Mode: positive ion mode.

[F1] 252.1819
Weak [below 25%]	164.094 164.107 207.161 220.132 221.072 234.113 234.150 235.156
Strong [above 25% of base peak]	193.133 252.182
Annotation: Ion C12H22N5O+, likely [M+H]+ of C12H21N5O; structure open. Retention time: 3.6 min.
Annotated peaks: 193.133 = C11H17N2O+ (loss of CH5N3); 235.156 = C12H19N4O+ (loss of NH3); 252.182 = C12H22N5O+ precursor
Chance of each structure for C12H21N5O [M+H]+: Arglecin, CC(C)Cc1ncc(CCCNC(=N)N)[nH]c1=O, p=0.19; CC(C)C1C(=O)C(CCCNC(=N)N)=NC=C1N, p=0.08; C=C1NC(CCCN=C(N)N)C(=O)N2CCCC12 (in silico), p=0.03; not listed, p=0.70

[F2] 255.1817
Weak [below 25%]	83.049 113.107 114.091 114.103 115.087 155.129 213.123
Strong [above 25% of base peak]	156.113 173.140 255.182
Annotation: Ion C12H23N4O2+, likely [M+H]+ of C12H22N4O2; structure open. Retention time: 3.6 min.
Annotated peaks: 83.049 = C5H7O+; 113.107 = C6H13N2+; 114.091 = C6H12NO+; 114.103 = C5H12N3+; 115.087 = C5H11N2O+; 155.129 = C7H15N4+; 156.113 = C7H14N3O+ (loss of C5H9NO); 173.140 = C7H17N4O+ (loss of C5H6O); 255.182 = C12H23N4O2+ precursor

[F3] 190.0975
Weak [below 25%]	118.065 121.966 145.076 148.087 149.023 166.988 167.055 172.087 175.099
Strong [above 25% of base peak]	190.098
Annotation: Ion C10H12N3O+, likely [M+H]+ of C10H11N3O; structure open. Retention time: 3.7 min.
Annotated peaks: 118.065 = C8H8N+ (loss of C2H4N2O); 145.076 = C9H9N2+ (loss of CH3NO); 148.087 = C8H10N3+ (loss of C2H2O); 172.087 = C10H10N3+ (loss of H2O); 190.098 = C10H12N3O+ precursor

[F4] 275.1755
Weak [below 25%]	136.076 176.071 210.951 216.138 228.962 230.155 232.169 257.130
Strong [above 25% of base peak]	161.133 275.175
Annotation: Best ion formula, uncertain: C16H23N2O2+. Retention time: 3.8 min.
Annotated peaks: 136.076 = C8H10NO+; 161.133 = C12H17+; 176.071 = C10H10NO2+ (loss of C6H13N); 216.138 = C14H18NO+ (loss of C2H5NO); 230.155 = C15H20NO+ (loss of CH3NO); 232.169 = C15H22NO+ (loss of HNCO); 275.175 = C16H23N2O2+ precursor

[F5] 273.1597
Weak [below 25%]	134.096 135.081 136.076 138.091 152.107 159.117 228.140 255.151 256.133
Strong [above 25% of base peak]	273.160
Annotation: Ion C16H21N2O2+, likely [M+H]+ of C16H20N2O2; structure open. Retention time: 4.0 min.
Annotated peaks: 134.096 = C9H12N+; 135.081 = C9H11O+; 136.076 = C8H10NO+; 138.091 = C8H12NO+; 152.107 = C9H14NO+; 159.117 = C12H15+; 256.133 = C16H18NO2+ (loss of NH3); 273.160 = C16H21N2O2+ precursor

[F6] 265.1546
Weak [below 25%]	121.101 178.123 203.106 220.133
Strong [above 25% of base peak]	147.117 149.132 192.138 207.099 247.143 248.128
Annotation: The ion is C14H21N2O3+. Retention time: 4.3 min.
Annotated peaks: 121.101 = C9H13+; 147.117 = C11H15+; 149.132 = C11H17+; 178.123 = C11H16NO+ (loss of C3H5NO2); 192.138 = C12H18NO+ (loss of C2H3NO2); 203.106 = C13H15O2+ (loss of CH6N2O); 220.133 = C13H18NO2+ (loss of CH3NO); 247.143 = C14H19N2O2+ (loss of H2O); 248.128 = C14H18NO3+ (loss of NH3)

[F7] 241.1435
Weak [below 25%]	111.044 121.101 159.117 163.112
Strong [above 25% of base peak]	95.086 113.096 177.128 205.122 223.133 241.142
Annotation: Ion C13H21O4+, likely [M+H]+ of C13H20O4; structure open. Retention time: 4.3 min.
Annotated peaks: 95.086 = C7H11+; 111.044 = C6H7O2+; 113.096 = C7H13O+; 121.101 = C9H13+; 159.117 = C12H15+ (loss of CH6O4); 163.112 = C11H15O+ (loss of C2H6O3); 177.128 = C12H17O+ (loss of CH2O2 + H2O); 205.122 = C13H17O2+ (loss of 2 H2O); 223.133 = C13H19O3+ (loss of H2O); 241.142 = C13H21O4+ precursor

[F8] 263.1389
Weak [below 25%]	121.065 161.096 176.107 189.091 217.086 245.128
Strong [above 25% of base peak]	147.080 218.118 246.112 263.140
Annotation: The ion is C14H19N2O3+. Retention time: 4.3 min.
Annotated peaks: 121.065 = C8H9O+; 147.080 = C10H11O+; 161.096 = C11H13O+; 176.107 = C11H14NO+ (loss of C3H5NO2); 189.091 = C12H13O2+ (loss of C2H6N2O); 217.086 = C13H13O3+ (loss of CH6N2); 218.118 = C13H16NO2+ (loss of CH3NO); 245.128 = C14H17N2O2+ (loss of H2O); 246.112 = C14H16NO3+ (loss of NH3); 263.140 = C14H19N2O3+ precursor

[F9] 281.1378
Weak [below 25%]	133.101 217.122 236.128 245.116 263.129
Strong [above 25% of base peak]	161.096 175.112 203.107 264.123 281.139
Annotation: Ion C15H21O5+, likely [M+H]+ of C15H20O5; structure open. Retention time: 4.3 min.
Annotated peaks: 133.101 = C10H13+; 161.096 = C11H13O+; 175.112 = C12H15O+; 203.107 = C13H15O2+ (loss of C2H6O3); 217.122 = C14H17O2+ (loss of CH2O2 + H2O); 281.139 = C15H21O5+ precursor

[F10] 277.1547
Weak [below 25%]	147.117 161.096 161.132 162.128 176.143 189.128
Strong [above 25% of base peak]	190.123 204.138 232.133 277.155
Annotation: The ion is C15H21N2O3+. Retention time: 4.4 min.
Annotated peaks: 147.117 = C11H15+; 161.096 = C11H13O+; 161.132 = C12H17+; 162.128 = C11H16N+; 176.143 = C12H18N+; 189.128 = C13H17O+ (loss of C2H4N2O2); 190.123 = C12H16NO+ (loss of C3H5NO2); 204.138 = C13H18NO+ (loss of C2H3NO2); 232.133 = C14H18NO2+ (loss of CH3NO); 277.155 = C15H21N2O3+ precursor

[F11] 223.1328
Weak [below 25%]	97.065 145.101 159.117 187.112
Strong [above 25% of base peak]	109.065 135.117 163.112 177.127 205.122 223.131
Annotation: The ion is C13H19O3+. Retention time: 4.4 min.
Annotated peaks: 97.065 = C6H9O+; 109.065 = C7H9O+; 135.117 = C10H15+ (loss of C3H4O3); 145.101 = C11H13+ (loss of C2H6O3); 159.117 = C12H15+ (loss of CH2O2 + H2O); 163.112 = C11H15O+ (loss of C2H4O2); 177.127 = C12H17O+ (loss of CH2O2); 187.112 = C13H15O+ (loss of 2 H2O); 205.122 = C13H17O2+ (loss of H2O); 223.131 = C13H19O3+ precursor

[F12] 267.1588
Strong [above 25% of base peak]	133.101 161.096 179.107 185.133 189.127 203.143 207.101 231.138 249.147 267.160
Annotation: The ion is C15H23O4+. Retention time: 4.4 min.
Annotated peaks: 133.101 = C10H13+; 161.096 = C11H13O+; 179.107 = C11H15O2+ (loss of C4H8O2); 185.133 = C14H17+ (loss of CH6O4); 189.127 = C13H17O+ (loss of C2H6O3); 203.143 = C14H19O+ (loss of CH2O2 + H2O); 207.101 = C12H15O3+ (loss of C3H8O); 231.138 = C15H19O2+ (loss of 2 H2O); 267.160 = C15H23O4+ precursor
Chance of each structure: Dihydroartemisinin, CC1CCC2C(C)C(O)OC3OC4(C)CCC1C32OO4 as [M+H-H2O]+, p=0.05; CC1=COC2OC3(C)CCC4C(C)CCC1C24OO3 as [M+H]+, p=0.05; not listed, p=0.90

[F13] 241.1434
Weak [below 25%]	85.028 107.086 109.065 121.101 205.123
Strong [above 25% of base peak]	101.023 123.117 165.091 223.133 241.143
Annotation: Ion C13H21O4+, likely [M+H]+ of C13H20O4; structure open. Retention time: 4.4 min.
Annotated peaks: 85.028 = C4H5O2+; 101.023 = C4H5O3+; 107.086 = C8H11+; 109.065 = C7H9O+; 121.101 = C9H13+; 123.117 = C9H15+; 165.091 = C10H13O2+ (loss of C3H8O2); 205.123 = C13H17O2+ (loss of 2 H2O); 223.133 = C13H19O3+ (loss of H2O); 241.143 = C13H21O4+ precursor

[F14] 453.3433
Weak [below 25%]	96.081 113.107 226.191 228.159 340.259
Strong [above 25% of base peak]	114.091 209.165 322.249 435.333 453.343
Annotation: The ion is C24H45N4O4+. Retention time: 4.5 min.
Annotated peaks: 96.081 = C6H10N+; 113.107 = C6H13N2+; 114.091 = C6H12NO+; 209.165 = C12H21N2O+; 226.191 = C12H24N3O+; 228.159 = C12H22NO3+; 322.249 = C18H32N3O2+; 340.259 = C18H34N3O3+; 435.333 = C24H43N4O3+ (loss of H2O); 453.343 = C24H45N4O4+ precursor

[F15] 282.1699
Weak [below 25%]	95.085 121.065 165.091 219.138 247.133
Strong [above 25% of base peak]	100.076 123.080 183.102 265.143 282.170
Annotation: The ion is C15H24NO4+. Retention time: 4.5 min.
Annotated peaks: 95.085 = C7H11+; 100.076 = C5H10NO+; 121.065 = C8H9O+; 123.080 = C8H11O+; 165.091 = C10H13O2+; 183.102 = C10H15O3+ (loss of C5H9NO); 219.138 = C14H19O2+ (loss of CH5NO2); 247.133 = C15H19O3+ (loss of H2O + NH3); 265.143 = C15H21O4+ (loss of NH3); 282.170 = C15H24NO4+ precursor

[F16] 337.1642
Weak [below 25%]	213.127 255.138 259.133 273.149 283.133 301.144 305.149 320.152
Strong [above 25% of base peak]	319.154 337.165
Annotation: Ion C18H25O6+, likely [M+H]+ of C18H24O6; structure open. Retention time: 4.5 min.
Annotated peaks: 213.127 = C15H17O+; 255.138 = C17H19O2+ (loss of CH6O4); 259.133 = C16H19O3+ (loss of C2H6O3); 273.149 = C17H21O3+ (loss of CH2O2 + H2O); 283.133 = C18H19O3+ (loss of 3 H2O); 301.144 = C18H21O4+ (loss of 2 H2O); 319.154 = C18H23O5+ (loss of H2O); 337.165 = C18H25O6+ precursor

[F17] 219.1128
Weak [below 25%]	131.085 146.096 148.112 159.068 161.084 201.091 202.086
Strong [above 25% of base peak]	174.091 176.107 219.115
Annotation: Ion C12H15N2O2+, likely [M+H]+ of C12H14N2O2; structure open. Retention time: 4.5 min.
Annotated peaks: 146.096 = C10H12N+ (loss of C2H3NO2); 148.112 = C10H14N+ (loss of C2HNO2); 159.068 = C10H9NO+•; 174.091 = C11H12NO+ (loss of CH3NO); 176.107 = C11H14NO+ (loss of HNCO); 202.086 = C12H12NO2+ (loss of NH3); 219.115 = C12H15N2O2+ precursor

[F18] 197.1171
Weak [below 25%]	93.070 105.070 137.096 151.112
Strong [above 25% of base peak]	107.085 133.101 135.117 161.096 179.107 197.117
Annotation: Neutral formula C11H16O3 ([M+H]+); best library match Loliolide, SMILES CC1(C)CC(O)CC2(C)OC(=O)C=C12. Retention time: 4.5 min.
Annotated peaks: 93.070 = C7H9+; 105.070 = C8H9+ (loss of C3H8O3); 107.085 = C8H11+ (loss of C3H6O3); 133.101 = C10H13+ (loss of CH2O2 + H2O); 135.117 = C10H15+ (loss of CH2O3); 137.096 = C9H13O+ (loss of C2H4O2); 151.112 = C10H15O+ (loss of CH2O2); 161.096 = C11H13O+ (loss of 2 H2O); 179.107 = C11H15O2+ (loss of H2O); 197.117 = C11H17O3+ precursor

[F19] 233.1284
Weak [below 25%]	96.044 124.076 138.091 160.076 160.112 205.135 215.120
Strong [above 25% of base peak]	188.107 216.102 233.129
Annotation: The ion is C13H17N2O2+. Retention time: 4.5 min.
Annotated peaks: 96.044 = C5H6NO+; 124.076 = C7H10NO+; 138.091 = C8H12NO+ (loss of C5H5NO); 160.076 = C10H10NO+ (loss of C3H7NO); 160.112 = C11H14N+ (loss of C2H3NO2); 188.107 = C12H14NO+ (loss of CH3NO); 216.102 = C13H14NO2+ (loss of NH3); 233.129 = C13H17N2O2+ precursor

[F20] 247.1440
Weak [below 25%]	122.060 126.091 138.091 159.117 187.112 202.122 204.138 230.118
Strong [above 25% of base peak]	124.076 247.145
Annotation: The ion is C14H19N2O2+. Retention time: 4.6 min.
Annotated peaks: 122.060 = C7H8NO+; 124.076 = C7H10NO+; 126.091 = C7H12NO+; 138.091 = C8H12NO+; 159.117 = C12H15+ (loss of C2H4N2O2); 187.112 = C13H15O+ (loss of CH4N2O); 202.122 = C13H16NO+ (loss of CH3NO); 204.138 = C13H18NO+ (loss of HNCO); 230.118 = C14H16NO2+ (loss of NH3); 247.145 = C14H19N2O2+ precursor

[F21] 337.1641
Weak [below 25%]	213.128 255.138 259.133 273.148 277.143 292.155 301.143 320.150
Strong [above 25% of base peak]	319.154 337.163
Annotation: Ion C18H25O6+, likely [M+H]+ of C18H24O6; structure open. Retention time: 4.7 min.
Annotated peaks: 213.128 = C15H17O+; 255.138 = C17H19O2+ (loss of CH6O4); 259.133 = C16H19O3+ (loss of C2H6O3); 273.148 = C17H21O3+ (loss of CH2O2 + H2O); 277.143 = C16H21O4+ (loss of C2H4O2); 301.143 = C18H21O4+ (loss of 2 H2O); 319.154 = C18H23O5+ (loss of H2O); 337.163 = C18H25O6+ precursor

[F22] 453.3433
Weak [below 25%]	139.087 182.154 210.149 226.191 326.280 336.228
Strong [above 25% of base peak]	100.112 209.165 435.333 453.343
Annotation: The ion is C24H45N4O4+. Retention time: 4.7 min.
Annotated peaks: 100.112 = C6H14N+; 139.087 = C7H11N2O+; 182.154 = C11H20NO+; 209.165 = C12H21N2O+; 210.149 = C12H20NO2+; 226.191 = C12H24N3O+; 326.280 = C18H36N3O2+; 336.228 = C18H30N3O3+; 435.333 = C24H43N4O3+ (loss of H2O); 453.343 = C24H45N4O4+ precursor

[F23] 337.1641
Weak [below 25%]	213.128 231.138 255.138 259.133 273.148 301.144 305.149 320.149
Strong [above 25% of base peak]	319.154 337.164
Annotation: Ion C18H25O6+, likely [M+H]+ of C18H24O6; structure open. Retention time: 4.8 min.
Annotated peaks: 213.128 = C15H17O+; 231.138 = C15H19O2+; 255.138 = C17H19O2+ (loss of CH6O4); 259.133 = C16H19O3+ (loss of C2H6O3); 273.148 = C17H21O3+ (loss of CH2O2 + H2O); 301.144 = C18H21O4+ (loss of 2 H2O); 319.154 = C18H23O5+ (loss of H2O); 337.164 = C18H25O6+ precursor

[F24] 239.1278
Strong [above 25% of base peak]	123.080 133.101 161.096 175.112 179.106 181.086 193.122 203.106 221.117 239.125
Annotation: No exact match. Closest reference: artemisinin, CC1CCC2C(C)C(=O)OC3OC4(C)CCC1C32OO4 ([M+H-H2O]+ 265.1434), shifted by -26.0157 (-C2H2). That gives C13H19O4+. The scaffold is a hypothesis. Retention time: 4.8 min.
Annotated peaks: 123.080 = C8H11O+; 133.101 = C10H13+; 161.096 = C11H13O+ (loss of C2H6O3); 175.112 = C12H15O+ (loss of CH2O2 + H2O); 179.106 = C11H15O2+ (loss of C2H4O2); 181.086 = C10H13O3+ (loss of C3H6O); 193.122 = C12H17O2+ (loss of CH2O2); 203.106 = C13H15O2+ (loss of 2 H2O); 221.117 = C13H17O3+ (loss of H2O); 239.125 = C13H19O4+ precursor

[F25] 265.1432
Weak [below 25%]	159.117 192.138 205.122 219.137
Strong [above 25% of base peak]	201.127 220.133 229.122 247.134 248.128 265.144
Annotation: Ion C15H21O4+, likely [M+H]+ of C15H20O4; structure open. Retention time: 4.9 min.
Annotated peaks: 159.117 = C12H15+; 201.127 = C14H17O+ (loss of CH2O2 + H2O); 205.122 = C13H17O2+ (loss of C2H4O2); 219.137 = C14H19O2+ (loss of CH2O2); 229.122 = C15H17O2+ (loss of 2 H2O); 247.134 = C15H19O3+ (loss of H2O); 265.144 = C15H21O4+ precursor

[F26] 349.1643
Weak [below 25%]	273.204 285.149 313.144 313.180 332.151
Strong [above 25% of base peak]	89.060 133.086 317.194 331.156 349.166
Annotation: Ion C19H25O6+, likely [M+H]+ of C19H24O6; structure open. Retention time: 4.9 min.
Annotated peaks: 89.060 = C4H9O2+; 133.086 = C6H13O3+; 285.149 = C18H21O3+ (loss of CH2O2 + H2O); 313.144 = C19H21O4+ (loss of 2 H2O); 349.166 = C19H25O6+ precursor

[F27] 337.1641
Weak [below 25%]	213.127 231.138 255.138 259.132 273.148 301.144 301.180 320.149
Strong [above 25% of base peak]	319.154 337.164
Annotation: Ion C18H25O6+, likely [M+H]+ of C18H24O6; structure open. Retention time: 4.9 min.
Annotated peaks: 213.127 = C15H17O+; 231.138 = C15H19O2+; 255.138 = C17H19O2+ (loss of CH6O4); 259.132 = C16H19O3+ (loss of C2H6O3); 273.148 = C17H21O3+ (loss of CH2O2 + H2O); 301.144 = C18H21O4+ (loss of 2 H2O); 319.154 = C18H23O5+ (loss of H2O); 337.164 = C18H25O6+ precursor

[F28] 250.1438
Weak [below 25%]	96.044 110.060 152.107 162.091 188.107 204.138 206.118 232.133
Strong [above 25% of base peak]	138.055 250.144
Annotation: The ion is C14H20NO3+. Retention time: 4.9 min.
Annotated peaks: 96.044 = C5H6NO+; 110.060 = C6H8NO+; 138.055 = C7H8NO2+; 152.107 = C9H14NO+ (loss of C5H6O2); 162.091 = C10H12NO+ (loss of C4H8O2); 188.107 = C12H14NO+ (loss of C2H6O2); 204.138 = C13H18NO+ (loss of CH2O2); 206.118 = C12H16NO2+ (loss of C2H4O); 232.133 = C14H18NO2+ (loss of H2O); 250.144 = C14H20NO3+ precursor

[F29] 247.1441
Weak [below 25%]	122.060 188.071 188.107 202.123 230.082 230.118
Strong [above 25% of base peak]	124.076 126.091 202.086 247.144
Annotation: The ion is C14H19N2O2+. Retention time: 4.9 min.
Annotated peaks: 122.060 = C7H8NO+; 124.076 = C7H10NO+; 126.091 = C7H12NO+; 188.071 = C11H10NO2+ (loss of C3H9N); 188.107 = C12H14NO+ (loss of C2H5NO); 202.086 = C12H12NO2+ (loss of C2H7N); 202.123 = C13H16NO+ (loss of CH3NO); 230.118 = C14H16NO2+ (loss of NH3); 247.144 = C14H19N2O2+ precursor

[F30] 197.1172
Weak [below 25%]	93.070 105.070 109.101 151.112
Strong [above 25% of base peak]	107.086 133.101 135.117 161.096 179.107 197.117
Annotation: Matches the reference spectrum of Loliolide. Formula C11H16O3, ion [M+H]+, structure CC1(C)CC(O)CC2(C)OC(=O)C=C12. Retention time: 4.9 min.
Annotated peaks: 93.070 = C7H9+; 105.070 = C8H9+ (loss of C3H8O3); 107.086 = C8H11+ (loss of C3H6O3); 109.101 = C8H13+ (loss of C3H4O3); 133.101 = C10H13+ (loss of CH2O2 + H2O); 135.117 = C10H15+ (loss of CH2O3); 151.112 = C10H15O+ (loss of CH2O2); 161.096 = C11H13O+ (loss of 2 H2O); 179.107 = C11H15O2+ (loss of H2O); 197.117 = C11H17O3+ precursor

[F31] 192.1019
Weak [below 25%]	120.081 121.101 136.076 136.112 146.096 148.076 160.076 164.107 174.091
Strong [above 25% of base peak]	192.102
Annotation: The ion is C11H14NO2+. Retention time: 5.0 min.
Annotated peaks: 120.081 = C8H10N+ (loss of C3H4O2); 121.101 = C9H13+ (loss of C2HNO2); 136.076 = C8H10NO+ (loss of C3H4O); 136.112 = C9H14N+ (loss of C2O2); 146.096 = C10H12N+ (loss of CH2O2); 148.076 = C9H10NO+ (loss of C2H4O); 160.076 = C10H10NO+ (loss of CH4O); 164.107 = C10H14NO+ (loss of CO); 174.091 = C11H12NO+ (loss of H2O); 192.102 = C11H14NO2+ precursor

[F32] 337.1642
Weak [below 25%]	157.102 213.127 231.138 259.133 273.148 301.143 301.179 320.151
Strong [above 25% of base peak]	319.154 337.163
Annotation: Ion C18H25O6+, likely [M+H]+ of C18H24O6; structure open. Retention time: 5.0 min.
Annotated peaks: 157.102 = C12H13+; 213.127 = C15H17O+; 231.138 = C15H19O2+; 259.133 = C16H19O3+ (loss of C2H6O3); 273.148 = C17H21O3+ (loss of CH2O2 + H2O); 301.143 = C18H21O4+ (loss of 2 H2O); 319.154 = C18H23O5+ (loss of H2O); 337.163 = C18H25O6+ precursor

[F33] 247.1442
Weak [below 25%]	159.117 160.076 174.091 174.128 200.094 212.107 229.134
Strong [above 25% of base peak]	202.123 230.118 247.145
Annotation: The ion is C14H19N2O2+. Retention time: 5.0 min.
Annotated peaks: 159.117 = C12H15+ (loss of C2H4N2O2); 174.091 = C11H12NO+ (loss of C3H7NO); 174.128 = C12H16N+ (loss of C2H3NO2); 202.123 = C13H16NO+ (loss of CH3NO); 212.107 = C14H14NO+ (loss of H2O + NH3); 229.134 = C14H17N2O+ (loss of H2O); 230.118 = C14H16NO2+ (loss of NH3); 247.145 = C14H19N2O2+ precursor

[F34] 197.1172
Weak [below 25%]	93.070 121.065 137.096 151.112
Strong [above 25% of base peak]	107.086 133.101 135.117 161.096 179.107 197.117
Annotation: Neutral formula C11H16O3 ([M+H]+); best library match Loliolide, SMILES CC1(C)CC(O)CC2(C)OC(=O)C=C12. Retention time: 5.0 min.
Annotated peaks: 93.070 = C7H9+; 107.086 = C8H11+ (loss of C3H6O3); 121.065 = C8H9O+ (loss of C3H8O2); 133.101 = C10H13+ (loss of CH2O2 + H2O); 135.117 = C10H15+ (loss of CH2O3); 137.096 = C9H13O+ (loss of C2H4O2); 151.112 = C10H15O+ (loss of CH2O2); 161.096 = C11H13O+ (loss of 2 H2O); 179.107 = C11H15O2+ (loss of H2O); 197.117 = C11H17O3+ precursor

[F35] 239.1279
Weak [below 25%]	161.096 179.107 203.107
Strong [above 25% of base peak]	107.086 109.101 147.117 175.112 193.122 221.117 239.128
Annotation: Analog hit: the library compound | CC(C(=O)O)=C1CCC2(C)CCC(=O)C(C)C2C1=O | [M+H]+ | delta -26.0157 | -C2H2. Likely C13H18O4, observed as [M+H]+. Suggests C2H2 fewer. The link is tentative. Retention time: 5.1 min.
Annotated peaks: 107.086 = C8H11+; 109.101 = C8H13+; 147.117 = C11H15+ (loss of C2H4O4); 161.096 = C11H13O+ (loss of C2H6O3); 175.112 = C12H15O+ (loss of CH2O2 + H2O); 179.107 = C11H15O2+ (loss of C2H4O2); 193.122 = C12H17O2+ (loss of CH2O2); 203.107 = C13H15O2+ (loss of 2 H2O); 221.117 = C13H17O3+ (loss of H2O); 239.128 = C13H19O4+ precursor

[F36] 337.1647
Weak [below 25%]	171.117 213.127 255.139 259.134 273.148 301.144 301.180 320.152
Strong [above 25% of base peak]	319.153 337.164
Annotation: Ion C18H25O6+, likely [M+H]+ of C18H24O6; structure open. Retention time: 5.1 min.
Annotated peaks: 171.117 = C13H15+; 213.127 = C15H17O+; 255.139 = C17H19O2+ (loss of CH6O4); 259.134 = C16H19O3+ (loss of C2H6O3); 273.148 = C17H21O3+ (loss of CH2O2 + H2O); 301.144 = C18H21O4+ (loss of 2 H2O); 319.153 = C18H23O5+ (loss of H2O); 337.164 = C18H25O6+ precursor

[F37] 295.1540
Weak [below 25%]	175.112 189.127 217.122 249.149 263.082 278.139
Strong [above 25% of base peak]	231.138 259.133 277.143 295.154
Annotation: Ion C16H23O5+, likely [M+H]+ of C16H22O5; structure open. Retention time: 5.2 min.
Annotated peaks: 175.112 = C12H15O+; 189.127 = C13H17O+; 217.122 = C14H17O2+ (loss of C2H6O3); 231.138 = C15H19O2+ (loss of CH2O2 + H2O); 249.149 = C15H21O3+ (loss of CH2O2); 259.133 = C16H19O3+ (loss of 2 H2O); 277.143 = C16H21O4+ (loss of H2O); 295.154 = C16H23O5+ precursor

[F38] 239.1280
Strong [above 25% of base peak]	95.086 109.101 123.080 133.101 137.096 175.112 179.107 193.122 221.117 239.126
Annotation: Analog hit: artemisinin | CC1CCC2C(C)C(=O)OC3OC4(C)CCC1C32OO4 | [M+H-H2O]+ | delta -26.0157 | -C2H2. That gives C13H19O4+. The scaffold is a hypothesis. Retention time: 5.2 min.
Annotated peaks: 95.086 = C7H11+; 123.080 = C8H11O+; 133.101 = C10H13+; 137.096 = C9H13O+; 175.112 = C12H15O+ (loss of CH2O2 + H2O); 179.107 = C11H15O2+ (loss of C2H4O2); 193.122 = C12H17O2+ (loss of CH2O2); 221.117 = C13H17O3+ (loss of H2O); 239.126 = C13H19O4+ precursor

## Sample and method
Source given for the study: environmental samples
Instrument: Q Exactive
Material: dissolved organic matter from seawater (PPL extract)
Extract: solid phase extraction (PPL), methanol
Setting: oxycline
Method: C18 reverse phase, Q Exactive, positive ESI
Data set: Lab ETNP 2017 and 2018
